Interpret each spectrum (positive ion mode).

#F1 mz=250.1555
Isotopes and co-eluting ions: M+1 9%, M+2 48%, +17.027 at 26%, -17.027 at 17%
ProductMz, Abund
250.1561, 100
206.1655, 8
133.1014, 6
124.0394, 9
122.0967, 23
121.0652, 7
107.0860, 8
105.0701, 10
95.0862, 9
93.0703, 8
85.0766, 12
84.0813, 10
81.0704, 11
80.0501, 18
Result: C13H20N3O2+ fits the precursor and fragments; [M+H]+ of C13H19N3O2. Structure not assigned. Observed at 2.7 min. Collision energy 40.
Peaks: m/z 80.0501 C5H6N+ loss of C8H14N2O2; m/z 81.0704 C6H9+ loss of C7H11N3O2; m/z 84.0813 C5H10N+ loss of C8H10N2O2; m/z 85.0766 C4H9N2+ loss of C9H11NO2; m/z 93.0703 C7H9+ loss of C6H11N3O2; m/z 95.0862 C7H11+ loss of C6H9N3O2; m/z 105.0701 C8H9+ loss of C5H11N3O2; m/z 107.0860 C8H11+ loss of C5H9N3O2; m/z 121.0652 C8H9O+ loss of C5H11N3O; m/z 122.0967 C8H12N+ loss of C5H8N2O2; m/z 124.0394 C6H6NO2+ loss of C7H14N2; m/z 133.1014 C10H13+ loss of C3H7N3O2; m/z 206.1655 C12H20N3+ loss of CO2; m/z 250.1561 precursor

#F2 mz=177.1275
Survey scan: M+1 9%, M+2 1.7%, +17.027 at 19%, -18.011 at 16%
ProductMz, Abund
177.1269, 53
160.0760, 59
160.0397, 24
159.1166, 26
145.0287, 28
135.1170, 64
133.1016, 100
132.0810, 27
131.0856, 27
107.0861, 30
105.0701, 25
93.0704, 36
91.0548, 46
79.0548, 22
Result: The ion is C12H17O+. Observed at 2.9 min. Collision energy 40.
Peaks: m/z 79.0548 C6H7+ loss of C6H10O; m/z 91.0548 C7H7+ loss of C5H10O; m/z 93.0704 C7H9+ loss of C5H8O; m/z 105.0701 C8H9+ loss of C4H8O; m/z 107.0861 C8H11+ loss of C4H6O; m/z 131.0856 C10H11+ loss of C2H6O; m/z 133.1016 C10H13+ loss of C2H4O; m/z 135.1170 C10H15+ loss of C2H2O; m/z 159.1166 C12H15+ loss of H2O; m/z 177.1269 precursor

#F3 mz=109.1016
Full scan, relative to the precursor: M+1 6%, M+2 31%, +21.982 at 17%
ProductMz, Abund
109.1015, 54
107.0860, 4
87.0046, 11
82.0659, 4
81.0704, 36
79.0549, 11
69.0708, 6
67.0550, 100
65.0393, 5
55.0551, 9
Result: The ion is C8H13+. Observed at 2.8 min. Collision energy 40.
Peaks: m/z 55.0551 C4H7+ loss of C4H6; m/z 65.0393 C5H5+ loss of C3H8; m/z 67.0550 C5H7+ loss of C3H6; m/z 69.0708 C5H9+ loss of C3H4; m/z 79.0549 C6H7+ loss of C2H6; m/z 81.0704 C6H9+ loss of C2H4; m/z 109.1015 precursor

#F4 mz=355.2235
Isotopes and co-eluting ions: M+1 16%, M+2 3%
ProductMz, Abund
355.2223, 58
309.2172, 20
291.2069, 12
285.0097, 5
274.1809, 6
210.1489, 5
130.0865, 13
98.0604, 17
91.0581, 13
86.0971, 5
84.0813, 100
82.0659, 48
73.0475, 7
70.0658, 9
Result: Formula C18H30N2O5 ([M+H]+), rings plus double bonds: 5. No structure assigned. Observed at 2.8 min. Collision energy 40.
Peaks: m/z 70.0658 C4H8N+; m/z 82.0659 C5H8N+; m/z 84.0813 C5H10N+; m/z 86.0971 C5H12N+; m/z 98.0604 C5H8NO+; m/z 130.0865 C6H12NO2+; m/z 210.1489 C12H20NO2+ loss of C6H11NO3; m/z 274.1809 C17H24NO2+ loss of CH7NO3; m/z 291.2069 C17H27N2O2+ loss of CH2O2 + H2O; m/z 309.2172 C17H29N2O3+ loss of CH2O2; m/z 355.2223 precursor

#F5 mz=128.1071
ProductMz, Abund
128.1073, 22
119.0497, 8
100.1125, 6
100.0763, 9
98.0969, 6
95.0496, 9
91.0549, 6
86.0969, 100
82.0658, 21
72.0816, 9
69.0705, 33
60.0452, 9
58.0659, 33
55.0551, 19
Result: The ion is C7H14NO+. Observed at 2.9 min. Collision energy 40.
Peaks: m/z 55.0551 C4H7+ loss of C3H7NO; m/z 58.0659 C3H8N+ loss of C4H6O; m/z 60.0452 C2H6NO+ loss of C5H8; m/z 69.0705 C5H9+ loss of C2H5NO; m/z 72.0816 C4H10N+ loss of C3H4O; m/z 82.0658 C5H8N+ loss of C2H6O; m/z 86.0969 C5H12N+ loss of C2H2O; m/z 98.0969 C6H12N+ loss of CH2O; m/z 100.0763 C5H10NO+ loss of C2H4; m/z 100.1125 C6H14N+ loss of CO; m/z 128.1073 precursor
Structure candidates, most likely first: 3-Amino-5-methylhexanoic acid, CC(C)CC(N)CC(=O)O as [M+H-H2O]+: 24%; 4-butylazetidin-2-one, CCCCC1CC(=O)N1 as [M+H]+: 5%; 3-Amino-4-methylhexanoic acid, CCC(C)C(N)CC(=O)O as [M+H-H2O]+: 4%; 4-(2-methylpropyl)azetidin-2-one, CC(C)CC1CC(=O)N1 as [M+H]+: 3%; something else: 64%

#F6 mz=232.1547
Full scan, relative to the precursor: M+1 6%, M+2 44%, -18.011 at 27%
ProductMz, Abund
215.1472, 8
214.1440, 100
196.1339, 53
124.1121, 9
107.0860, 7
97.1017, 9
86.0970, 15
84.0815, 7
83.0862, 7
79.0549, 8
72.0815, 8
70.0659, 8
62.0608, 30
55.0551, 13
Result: The ion is C11H22NO4+. Observed at 2.8 min. Collision energy 40.
Peaks: m/z 55.0551 C4H7+ loss of C7H15NO4; m/z 62.0608 C2H8NO+ loss of C9H14O3; m/z 70.0659 C4H8N+ loss of C7H14O4; m/z 72.0815 C4H10N+ loss of C7H12O4; m/z 79.0549 C6H7+ loss of C5H15NO4; m/z 83.0862 C6H11+ loss of C5H11NO4; m/z 84.0815 C5H10N+ loss of C6H12O4; m/z 86.0970 C5H12N+ loss of C6H10O4; m/z 97.1017 C7H13+ loss of C4H9NO4; m/z 107.0860 C8H11+ loss of C3H11NO4; m/z 124.1121 C8H14N+ loss of C3H8O4; m/z 196.1339 C11H18NO2+ loss of 2 H2O; m/z 214.1440 C11H20NO3+ loss of H2O

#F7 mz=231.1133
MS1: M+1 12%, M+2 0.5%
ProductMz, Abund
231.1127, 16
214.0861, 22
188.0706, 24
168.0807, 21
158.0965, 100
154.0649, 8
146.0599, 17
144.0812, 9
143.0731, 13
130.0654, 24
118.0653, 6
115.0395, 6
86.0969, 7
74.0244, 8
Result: Tetrahydroharman-3-carboxylic acid, C13H14N2O2, [M+H]+, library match (level 2). SMILES c12[nH]c3ccccc3c1CC(C(=O)O)NC2C Stereochemistry is not determined. Class: Alkaloids and derivatives / Harmala alkaloids. Observed at 2.7 min. Collision energy 40.
Peaks: m/z 74.0244 C2H4NO2+ loss of C11H11N; m/z 118.0653 C8H8N+ loss of C5H7NO2; m/z 130.0654 C9H8N+ indolylmethyl (quinolinium); m/z 143.0731 C10H9N+•; m/z 144.0812 C10H10N+ loss of C3H5NO2; m/z 146.0599 C9H8NO+ loss of C4H7NO; m/z 154.0649 C11H8N+ loss of C2H7NO2; m/z 158.0965 C11H12N+ loss of C2H3NO2; m/z 168.0807 C12H10N+ loss of CH5NO2; m/z 188.0706 C11H10NO2+ loss of C2H5N; m/z 214.0861 C13H12NO2+ loss of NH3; m/z 231.1127 precursor

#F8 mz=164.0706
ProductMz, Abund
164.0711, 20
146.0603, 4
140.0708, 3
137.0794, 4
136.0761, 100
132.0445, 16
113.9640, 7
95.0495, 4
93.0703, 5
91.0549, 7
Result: The ion is C9H10NO2+. Observed at 2.9 min. Collision energy 40.
Peaks: m/z 91.0549 C7H7+ loss of C2H3NO2; m/z 93.0703 C7H9+ loss of C2HNO2; m/z 95.0495 C6H7O+ loss of C3H3NO; m/z 132.0445 C8H6NO+ loss of CH4O; m/z 136.0761 C8H10NO+ loss of CO; m/z 164.0711 precursor
Structure candidates for C9H11NO3 [M+H-H2O]+, most likely first: Tyrosine, NC(Cc1ccc(O)cc1)C(=O)O: 15%; 2-(2-imino-6-oxocyclohexylidene)propanoic acid, CC(C(=O)O)=C1C(=N)CCCC1=O: 5%; CC(=O)c1c(CO)cnc(C)c1O: 4%; 3-Hydroxyphenylalanine, NC(Cc1cccc(O)c1)C(=O)O: 3%; something else: 73%

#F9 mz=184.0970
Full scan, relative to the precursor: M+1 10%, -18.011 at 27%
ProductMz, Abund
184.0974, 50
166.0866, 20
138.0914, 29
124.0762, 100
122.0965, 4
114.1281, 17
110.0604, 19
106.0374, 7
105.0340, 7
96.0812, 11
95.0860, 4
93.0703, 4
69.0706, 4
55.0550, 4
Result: Ion C9H14NO3+, likely [M+H]+ of C9H13NO3; structure open. Observed at 2.9 min. Collision energy 40.
Peaks: m/z 96.0812 C6H10N+ loss of C3H4O3; m/z 105.0340 C7H5O+ loss of C2H9NO2; m/z 110.0604 C6H8NO+ loss of C3H6O2; m/z 122.0965 C8H12N+ loss of CH2O3; m/z 124.0762 C7H10NO+ loss of C2H4O2; m/z 138.0914 C8H12NO+ loss of CH2O2; m/z 166.0866 C9H12NO2+ loss of H2O; m/z 184.0974 precursor
Structure candidates for C9H13NO3 [M+H]+, most likely first: CC1(C)OC(=O)C2C(=O)NCCC21: 7%; O=C(O)CC12CCCN1C(=O)CC2 (in silico): 4%; something else: 89%

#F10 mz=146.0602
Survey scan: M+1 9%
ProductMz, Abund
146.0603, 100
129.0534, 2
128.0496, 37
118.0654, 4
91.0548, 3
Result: The ion is C9H8NO+. May be an in-source fragment. Observed at 2.9 min. Collision energy 40.
Peaks: m/z 91.0548 C7H7+ loss of C2HNO; m/z 118.0654 C8H8N+ loss of CO; m/z 128.0496 C9H6N+ loss of H2O; m/z 146.0603 precursor

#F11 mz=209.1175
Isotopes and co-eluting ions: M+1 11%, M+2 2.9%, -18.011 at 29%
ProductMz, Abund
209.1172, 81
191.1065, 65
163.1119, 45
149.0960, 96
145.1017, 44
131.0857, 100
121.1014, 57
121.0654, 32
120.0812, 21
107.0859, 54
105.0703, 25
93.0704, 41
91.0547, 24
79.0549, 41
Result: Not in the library, but it fragments like 12-hydroxyjasmonic acid (O=C(O)CC1CCC(=O)C1CC=CCCO) offset by -18.0106 = -H2O. That gives C12H17O3+. The formula is firmer than the structure. Observed at 3.0 min. Collision energy 40.
Peaks: m/z 79.0549 C6H7+ loss of C6H10O3; m/z 91.0547 C7H7+ loss of C5H10O3; m/z 93.0704 C7H9+ loss of C5H8O3; m/z 105.0703 C8H9+ loss of C4H8O3; m/z 107.0859 C8H11+ loss of C4H6O3; m/z 121.0654 C8H9O+ loss of C4H8O2; m/z 121.1014 C9H13+ loss of C3H4O3; m/z 131.0857 C10H11+ loss of C2H6O3; m/z 145.1017 C11H13+ loss of CH2O2 + H2O; m/z 149.0960 C10H13O+ loss of C2H4O2; m/z 163.1119 C11H15O+ loss of CH2O2; m/z 191.1065 C12H15O2+ loss of H2O; m/z 209.1172 precursor

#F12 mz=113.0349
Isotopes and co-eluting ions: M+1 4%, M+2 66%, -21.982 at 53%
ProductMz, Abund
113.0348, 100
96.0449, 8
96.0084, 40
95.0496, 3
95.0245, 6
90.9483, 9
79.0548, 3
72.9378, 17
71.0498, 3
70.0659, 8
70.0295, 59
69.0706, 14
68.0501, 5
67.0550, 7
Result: Ion C4H5N2O2+, likely [M+H]+ of C4H4N2O2; structure open. Class: Diazines. Observed at 2.8 min. Collision energy 40.
Peaks: m/z 70.0295 C3H4NO+ loss of HNCO; m/z 95.0245 C4H3N2O+ loss of H2O; m/z 96.0084 C4H2NO2+ loss of NH3; m/z 113.0348 precursor
Structure candidates for C4H4N2O2 [M+H]+, most likely first: Uracil, O=c1cc[nH]c(=O)[nH]1: 31%; something else: 69%

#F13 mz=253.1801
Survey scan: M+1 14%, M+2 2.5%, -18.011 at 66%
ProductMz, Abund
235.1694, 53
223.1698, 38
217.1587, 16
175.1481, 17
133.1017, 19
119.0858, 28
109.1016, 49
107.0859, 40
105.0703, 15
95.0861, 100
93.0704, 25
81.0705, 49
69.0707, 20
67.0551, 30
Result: Ion C15H25O3+, likely [M+H]+ of C15H24O3; structure open. Observed at 2.9 min. Collision energy 40.
Peaks: m/z 67.0551 C5H7+ loss of C10H18O3; m/z 69.0707 C5H9+ loss of C10H16O3; m/z 81.0705 C6H9+ loss of C9H16O3; m/z 93.0704 C7H9+ loss of C8H16O3; m/z 95.0861 C7H11+ loss of C8H14O3; m/z 105.0703 C8H9+ loss of C7H16O3; m/z 107.0859 C8H11+ loss of C7H14O3; m/z 109.1016 C8H13+ loss of C7H12O3; m/z 119.0858 C9H11+ loss of C6H14O3; m/z 133.1017 C10H13+ loss of C5H12O3; m/z 175.1481 C13H19+ loss of C2H6O3; m/z 217.1587 C15H21O+ loss of 2 H2O; m/z 223.1698 C14H23O2+ loss of CH2O; m/z 235.1694 C15H23O2+ loss of H2O

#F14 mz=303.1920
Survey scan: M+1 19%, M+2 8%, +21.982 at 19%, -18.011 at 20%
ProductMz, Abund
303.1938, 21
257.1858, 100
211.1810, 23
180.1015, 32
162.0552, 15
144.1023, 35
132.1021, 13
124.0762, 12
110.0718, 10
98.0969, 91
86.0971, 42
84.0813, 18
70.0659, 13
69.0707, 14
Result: Ion C14H27N2O5+, likely [M+H]+ of C14H26N2O5; structure open. Class: Carboxylic acids and derivatives. Observed at 2.8 min. Collision energy 40.
Peaks: m/z 69.0707 C5H9+; m/z 70.0659 C4H8N+; m/z 84.0813 C5H10N+; m/z 86.0971 C5H12N+; m/z 98.0969 C6H12N+; m/z 124.0762 C7H10NO+ loss of C7H17NO4; m/z 132.1021 C6H14NO2+ loss of C8H13NO3; m/z 144.1023 C7H14NO2+ loss of C7H13NO3; m/z 162.0552 C9H8NO2+ loss of C5H19NO3; m/z 211.1810 C12H23N2O+ loss of C2H4O4; m/z 257.1858 C13H25N2O3+ loss of CH2O2; m/z 303.1938 precursor

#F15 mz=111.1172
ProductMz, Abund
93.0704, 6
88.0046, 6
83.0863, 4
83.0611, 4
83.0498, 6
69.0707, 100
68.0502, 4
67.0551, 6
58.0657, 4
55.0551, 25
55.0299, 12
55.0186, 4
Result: The ion is C8H15+. Observed at 2.8 min. Collision energy 40.
Peaks: m/z 55.0551 C4H7+ loss of C4H8; m/z 67.0551 C5H7+ loss of C3H8; m/z 69.0707 C5H9+ loss of C3H6; m/z 83.0863 C6H11+ loss of C2H4

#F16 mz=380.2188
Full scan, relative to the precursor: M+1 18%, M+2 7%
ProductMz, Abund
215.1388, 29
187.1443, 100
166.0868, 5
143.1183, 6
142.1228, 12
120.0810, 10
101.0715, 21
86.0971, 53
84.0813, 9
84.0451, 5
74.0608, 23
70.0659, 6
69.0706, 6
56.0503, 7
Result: Ion C19H30N3O5+, likely [M+H]+ of C19H29N3O5; structure open. Class: Polypeptides. Observed at 2.9 min. Collision energy 40.
Peaks: m/z 56.0503 C3H6N+; m/z 69.0706 C5H9+; m/z 70.0659 C4H8N+; m/z 74.0608 C3H8NO+; m/z 84.0451 C4H6NO+; m/z 84.0813 C5H10N+; m/z 86.0971 C5H12N+; m/z 101.0715 C4H9N2O+; m/z 120.0810 C8H10N+; m/z 142.1228 C8H16NO+; m/z 143.1183 C7H15N2O+; m/z 166.0868 C9H12NO2+; m/z 187.1443 C9H19N2O2+ loss of C10H11NO3; m/z 215.1388 C10H19N2O3+ loss of C9H11NO2
Structure candidates for C19H29N3O5 [M+H]+, most likely first: Thr-Ile-Phe, CCC(C)C(NC(=O)C(N)C(C)O)C(=O)NC(Cc1ccccc1)C(=O)O: 44%; Thr-Leu-Phe, CC(C)CC(NC(=O)C(N)C(C)O)C(=O)NC(Cc1ccccc1)C(=O)O: 7%; something else: 49%

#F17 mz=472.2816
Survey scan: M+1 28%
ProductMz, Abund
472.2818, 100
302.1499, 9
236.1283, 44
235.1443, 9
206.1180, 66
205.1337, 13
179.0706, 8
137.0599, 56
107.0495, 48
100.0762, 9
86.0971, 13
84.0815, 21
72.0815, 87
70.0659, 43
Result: Ion C26H38N3O5+, likely [M+H]+ of C26H37N3O5; structure open. Class: Phenols. Observed at 2.8 min. Collision energy 40.
Peaks: m/z 70.0659 C4H8N+; m/z 72.0815 C4H10N+; m/z 84.0815 C5H10N+; m/z 86.0971 C5H12N+; m/z 100.0762 C5H10NO+; m/z 107.0495 C7H7O+; m/z 137.0599 C8H9O2+; m/z 179.0706 C10H11O3+; m/z 205.1337 C12H17N2O+; m/z 206.1180 C12H16NO2+; m/z 235.1443 C13H19N2O2+; m/z 236.1283 C13H18NO3+; m/z 302.1499 C16H20N3O3+ loss of C10H18O2; m/z 472.2818 precursor
Structure candidates for C26H37N3O5 [M+H]+, most likely first: COc1cc(CCC(=O)NCCCN(CCCCN)C(=O)CCc2ccc(O)cc2)ccc1O (in silico): 12%; COc1cc(CCC(=O)N(CCCCN)CCCNC(=O)CCc2ccc(O)cc2)ccc1O (in silico): 5%; something else: 83%

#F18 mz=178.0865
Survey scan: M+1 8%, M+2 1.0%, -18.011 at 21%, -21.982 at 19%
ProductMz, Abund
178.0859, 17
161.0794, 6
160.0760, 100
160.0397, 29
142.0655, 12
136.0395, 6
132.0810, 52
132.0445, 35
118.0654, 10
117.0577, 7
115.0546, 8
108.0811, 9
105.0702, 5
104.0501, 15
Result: The ion is C10H12NO2+. Observed at 2.8 min. Collision energy 40.
Peaks: m/z 104.0501 C7H6N+ loss of C3H6O2; m/z 105.0702 C8H9+ loss of C2H3NO2; m/z 108.0811 C7H10N+ loss of C3H2O2; m/z 115.0546 C9H7+ loss of CH5NO2; m/z 118.0654 C8H8N+ loss of C2H4O2; m/z 132.0445 C8H6NO+ loss of C2H6O; m/z 132.0810 C9H10N+ loss of CH2O2; m/z 136.0395 C7H6NO2+ loss of C3H6; m/z 142.0655 C10H8N+ loss of 2 H2O; m/z 160.0760 C10H10NO+ loss of H2O; m/z 178.0859 precursor
Structure candidates for C10H11NO2 [M+H]+, most likely first: 5-Hydroxytryptophol, OCCc1c[nH]c2ccc(O)cc12: 11%; 2-(1H-indol-3-yl)ethane-1,1-diol, OC(O)Cc1c[nH]c2ccccc12: 4%; something else: 85%

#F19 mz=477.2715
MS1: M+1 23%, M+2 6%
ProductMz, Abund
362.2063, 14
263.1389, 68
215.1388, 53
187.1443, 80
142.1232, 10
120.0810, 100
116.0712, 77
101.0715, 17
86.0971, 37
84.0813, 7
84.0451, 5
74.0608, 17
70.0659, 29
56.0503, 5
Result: Ion C24H37N4O6+, likely [M+H]+ of C24H36N4O6; structure open. Class: Polypeptides. Observed at 3.0 min. Collision energy 40.
Peaks: m/z 56.0503 C3H6N+; m/z 70.0659 C4H8N+; m/z 74.0608 C3H8NO+; m/z 84.0451 C4H6NO+; m/z 84.0813 C5H10N+; m/z 86.0971 C5H12N+; m/z 101.0715 C4H9N2O+; m/z 116.0712 C5H10NO2+; m/z 120.0810 C8H10N+; m/z 142.1232 C8H16NO+; m/z 187.1443 C9H19N2O2+; m/z 215.1388 C10H19N2O3+; m/z 263.1389 C14H19N2O3+
Structure candidates for C24H36N4O6 [M+H]+, most likely first: CCC(C)C(NC(=O)C(N)C(C)O)C(=O)NC(Cc1ccccc1)C(=O)N1CCCC1C(=O)O (in silico): 19%; CC(C)CC(NC(=O)C(N)C(C)O)C(=O)NC(Cc1ccccc1)C(=O)N1CCCC1C(=O)O (in silico): 3%; something else: 78%

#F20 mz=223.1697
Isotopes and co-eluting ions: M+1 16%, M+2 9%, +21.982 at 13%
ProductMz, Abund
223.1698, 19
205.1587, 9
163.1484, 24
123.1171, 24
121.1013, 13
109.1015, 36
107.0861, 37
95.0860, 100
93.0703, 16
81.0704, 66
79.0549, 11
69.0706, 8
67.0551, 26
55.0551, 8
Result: The ion is C14H23O2+. Observed at 2.8 min. Collision energy 40.
Peaks: m/z 55.0551 C4H7+ loss of C10H16O2; m/z 67.0551 C5H7+ loss of C9H16O2; m/z 69.0706 C5H9+ loss of C9H14O2; m/z 79.0549 C6H7+ loss of C8H16O2; m/z 81.0704 C6H9+ loss of C8H14O2; m/z 93.0703 C7H9+ loss of C7H14O2; m/z 95.0860 C7H11+ loss of C7H12O2; m/z 107.0861 C8H11+ loss of C6H12O2; m/z 109.1015 C8H13+ loss of C6H10O2; m/z 121.1013 C9H13+ loss of C5H10O2; m/z 123.1171 C9H15+ loss of C5H8O2; m/z 163.1484 C12H19+ loss of C2H4O2; m/z 205.1587 C14H21O+ loss of H2O; m/z 223.1698 precursor

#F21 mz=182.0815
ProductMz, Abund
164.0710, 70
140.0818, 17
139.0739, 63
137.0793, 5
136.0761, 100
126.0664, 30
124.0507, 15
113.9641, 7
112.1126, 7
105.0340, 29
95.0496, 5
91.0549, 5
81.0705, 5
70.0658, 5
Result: The ion is C9H12NO3+. Observed at 2.9 min. Collision energy 40.
Peaks: m/z 70.0658 C4H8N+ loss of C5H4O3; m/z 81.0705 C6H9+ loss of C3H3NO3; m/z 91.0549 C7H7+ loss of C2H5NO3; m/z 95.0496 C6H7O+ loss of C3H5NO2; m/z 105.0340 C7H5O+ loss of C2H7NO2; m/z 136.0761 C8H10NO+ loss of CH2O2; m/z 164.0710 C9H10NO2+ loss of H2O

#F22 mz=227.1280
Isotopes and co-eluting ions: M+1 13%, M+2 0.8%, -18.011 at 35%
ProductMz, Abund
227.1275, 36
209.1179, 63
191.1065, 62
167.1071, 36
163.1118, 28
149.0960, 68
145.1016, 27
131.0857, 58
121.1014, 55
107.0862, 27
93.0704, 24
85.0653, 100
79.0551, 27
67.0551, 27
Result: C12H18O4, [M+H]+: 12-hydroxyjasmonic acid or an isomer (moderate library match). O=C(O)CC1CCC(=O)C1CC=CCCO. Compound class: Lipids and lipid-like molecules / Fatty Acyls. Observed at 3.0 min. Collision energy 40.
Peaks: m/z 79.0551 C6H7+ loss of C6H12O4; m/z 85.0653 C5H9O+ loss of C7H10O3; m/z 93.0704 C7H9+ loss of C5H10O4; m/z 107.0862 C8H11+ loss of C4H8O4; m/z 121.1014 C9H13+ loss of C3H6O4; m/z 131.0857 C10H11+ loss of C2H8O4; m/z 145.1016 C11H13+ loss of CH6O4; m/z 149.0960 C10H13O+ loss of C2H6O3; m/z 163.1118 C11H15O+ loss of CH2O2 + H2O; m/z 167.1071 C10H15O2+ loss of C2H4O2; m/z 191.1065 C12H15O2+ loss of 2 H2O; m/z 209.1179 C12H17O3+ loss of H2O; m/z 227.1275 precursor

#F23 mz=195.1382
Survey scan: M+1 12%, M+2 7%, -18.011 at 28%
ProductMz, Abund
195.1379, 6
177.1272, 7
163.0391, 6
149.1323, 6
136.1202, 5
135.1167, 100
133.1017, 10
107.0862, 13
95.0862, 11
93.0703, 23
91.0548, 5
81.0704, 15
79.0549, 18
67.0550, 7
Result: The ion is C12H19O2+. Observed at 2.8 min. Collision energy 40.
Peaks: m/z 67.0550 C5H7+ loss of C7H12O2; m/z 79.0549 C6H7+ loss of C6H12O2; m/z 81.0704 C6H9+ loss of C6H10O2; m/z 91.0548 C7H7+ loss of C5H12O2; m/z 93.0703 C7H9+ loss of C5H10O2; m/z 95.0862 C7H11+ loss of C5H8O2; m/z 107.0862 C8H11+ loss of C4H8O2; m/z 133.1017 C10H13+ loss of C2H6O2; m/z 135.1167 C10H15+ loss of C2H4O2; m/z 149.1323 C11H17+ loss of CH2O2; m/z 177.1272 C12H17O+ loss of H2O; m/z 195.1379 precursor

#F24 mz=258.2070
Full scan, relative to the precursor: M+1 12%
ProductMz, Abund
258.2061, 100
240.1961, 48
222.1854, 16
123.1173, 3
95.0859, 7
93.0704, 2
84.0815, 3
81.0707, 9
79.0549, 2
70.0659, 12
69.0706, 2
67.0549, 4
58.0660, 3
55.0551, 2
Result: Ion C14H28NO3+, likely [M+H]+ of C14H27NO3; structure open. Observed at 2.8 min. Collision energy 40.
Peaks: m/z 55.0551 C4H7+; m/z 58.0660 C3H8N+; m/z 67.0549 C5H7+ loss of C9H21NO3; m/z 69.0706 C5H9+ loss of C9H19NO3; m/z 70.0659 C4H8N+ loss of C10H20O3; m/z 81.0707 C6H9+ loss of C8H19NO3; m/z 84.0815 C5H10N+ loss of C9H18O3; m/z 93.0704 C7H9+ loss of C7H19NO3; m/z 95.0859 C7H11+ loss of C7H17NO3; m/z 123.1173 C9H15+ loss of C5H13NO3; m/z 222.1854 C14H24NO+ loss of 2 H2O; m/z 240.1961 C14H26NO2+ loss of H2O; m/z 258.2061 precursor
Structure candidates for C14H27NO3 [M+H]+, most likely first: CC1NC(CCCCCCCC(=O)O)CCC1O: 46%; something else: 54%

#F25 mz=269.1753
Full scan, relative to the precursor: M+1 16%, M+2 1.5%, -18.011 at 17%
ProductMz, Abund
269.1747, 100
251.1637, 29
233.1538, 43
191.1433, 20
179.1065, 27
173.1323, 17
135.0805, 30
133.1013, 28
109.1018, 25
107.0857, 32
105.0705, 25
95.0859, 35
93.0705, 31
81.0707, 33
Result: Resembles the [M+H-H2O]+ spectrum of FA 18:2;O3 (m/z 311.2217); the precursor differs by -C3H6. Ion formula C15H25O4+. The scaffold is a hypothesis. Observed at 2.8 min. Collision energy 40.
Peaks: m/z 81.0707 C6H9+ loss of C9H16O4; m/z 93.0705 C7H9+ loss of C8H16O4; m/z 95.0859 C7H11+ loss of C8H14O4; m/z 105.0705 C8H9+ loss of C7H16O4; m/z 107.0857 C8H11+ loss of C7H14O4; m/z 109.1018 C8H13+ loss of C7H12O4; m/z 133.1013 C10H13+ loss of C5H12O4; m/z 135.0805 C9H11O+ loss of C6H14O3; m/z 173.1323 C13H17+ loss of C2H8O4; m/z 233.1538 C15H21O2+ loss of 2 H2O; m/z 269.1747 precursor

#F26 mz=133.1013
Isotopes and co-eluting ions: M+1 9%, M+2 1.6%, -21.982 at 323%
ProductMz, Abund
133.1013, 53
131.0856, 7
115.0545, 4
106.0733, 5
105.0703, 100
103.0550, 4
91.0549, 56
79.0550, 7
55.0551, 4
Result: The ion is C10H13+. Observed at 2.9 min. Collision energy 40.
Peaks: m/z 55.0551 C4H7+ loss of C6H6; m/z 79.0550 C6H7+ loss of C4H6; m/z 91.0549 C7H7+ loss of C3H6; m/z 105.0703 C8H9+ loss of C2H4; m/z 133.1013 precursor

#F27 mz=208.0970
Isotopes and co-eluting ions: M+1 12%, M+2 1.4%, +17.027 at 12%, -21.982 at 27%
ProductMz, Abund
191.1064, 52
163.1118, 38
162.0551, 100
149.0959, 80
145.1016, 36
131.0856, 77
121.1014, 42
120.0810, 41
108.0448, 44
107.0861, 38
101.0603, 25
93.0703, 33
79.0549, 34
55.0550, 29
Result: The ion is C11H14NO3+. Observed at 2.9 min. Collision energy 40.
Peaks: m/z 55.0550 C4H7+ loss of C7H7NO3; m/z 79.0549 C6H7+ loss of C5H7NO3; m/z 93.0703 C7H9+ loss of C4H5NO3; m/z 101.0603 C5H9O2+ loss of C6H5NO; m/z 107.0861 C8H11+ loss of C3H3NO3; m/z 108.0448 C6H6NO+ loss of C5H8O2; m/z 120.0810 C8H10N+ loss of C3H4O3; m/z 121.1014 C9H13+ loss of C2HNO3; m/z 131.0856 C10H11+ loss of CH3NO3; m/z 149.0959 C10H13O+ loss of CHNO2; m/z 162.0551 C9H8NO2+ loss of C2H6O

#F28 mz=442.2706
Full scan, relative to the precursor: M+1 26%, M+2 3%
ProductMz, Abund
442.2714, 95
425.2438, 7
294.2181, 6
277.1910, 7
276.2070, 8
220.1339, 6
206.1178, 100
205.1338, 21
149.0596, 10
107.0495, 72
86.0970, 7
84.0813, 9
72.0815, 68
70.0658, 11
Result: Ion C25H36N3O4+, likely [M+H]+ of C25H35N3O4; structure open. Class: Phenols. Observed at 2.7 min. Collision energy 40.
Peaks: m/z 70.0658 C4H8N+; m/z 72.0815 C4H10N+; m/z 84.0813 C5H10N+; m/z 86.0970 C5H12N+; m/z 107.0495 C7H7O+; m/z 149.0596 C9H9O2+; m/z 205.1338 C12H17N2O+; m/z 206.1178 C12H16NO2+; m/z 220.1339 C13H18NO2+; m/z 276.2070 C16H26N3O+ loss of C9H10O3; m/z 277.1910 C16H25N2O2+ loss of C9H11NO2; m/z 294.2181 C16H28N3O2+ loss of C9H8O2; m/z 425.2438 C25H33N2O4+ loss of NH3; m/z 442.2714 precursor
Structure candidates for C25H35N3O4 [M+H]+, most likely first: NCCCCN(CCCNC(=O)CCc1ccc(O)cc1)C(=O)CCc1ccc(O)cc1 (in silico): 17%; O=C(CCc1ccc(O)cc1)NCCCCNCCCNC(=O)CCc1ccc(O)cc1 (in silico): 3%; something else: 80%

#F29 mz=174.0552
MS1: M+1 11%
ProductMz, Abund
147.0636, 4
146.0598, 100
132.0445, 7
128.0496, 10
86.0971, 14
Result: The ion is C10H8NO2+. Observed at 3.0 min. Collision energy 40.
Peaks: m/z 128.0496 C9H6N+ loss of CH2O2; m/z 132.0445 C8H6NO+ loss of C2H2O; m/z 146.0598 C9H8NO+ loss of CO

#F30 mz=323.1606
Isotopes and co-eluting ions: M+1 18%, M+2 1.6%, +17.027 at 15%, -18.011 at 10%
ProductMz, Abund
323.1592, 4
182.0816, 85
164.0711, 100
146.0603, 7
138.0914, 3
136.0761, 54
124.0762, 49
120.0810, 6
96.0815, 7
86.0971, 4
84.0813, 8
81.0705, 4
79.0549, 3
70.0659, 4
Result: Best ion formula, uncertain: C16H23N2O5+. Observed at 2.9 min. Collision energy 40.
Peaks: m/z 84.0813 C5H10N+; m/z 86.0971 C5H12N+; m/z 96.0815 C6H10N+; m/z 120.0810 C8H10N+; m/z 124.0762 C7H10NO+ loss of C9H13NO4; m/z 136.0761 C8H10NO+ loss of C8H13NO4; m/z 146.0603 C9H8NO+ loss of C7H15NO4; m/z 164.0711 C9H10NO2+ loss of C7H13NO3; m/z 182.0816 C9H12NO3+ loss of C7H11NO2; m/z 323.1592 precursor

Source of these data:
Organism: Mus musculus
Instrument: ABI Sciex 5600 TripleTOF
Preparation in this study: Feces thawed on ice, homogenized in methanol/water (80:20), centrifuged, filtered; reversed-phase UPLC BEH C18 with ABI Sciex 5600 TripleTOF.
Treatment: ovariectomy plus saline injection
Material: Feces
Run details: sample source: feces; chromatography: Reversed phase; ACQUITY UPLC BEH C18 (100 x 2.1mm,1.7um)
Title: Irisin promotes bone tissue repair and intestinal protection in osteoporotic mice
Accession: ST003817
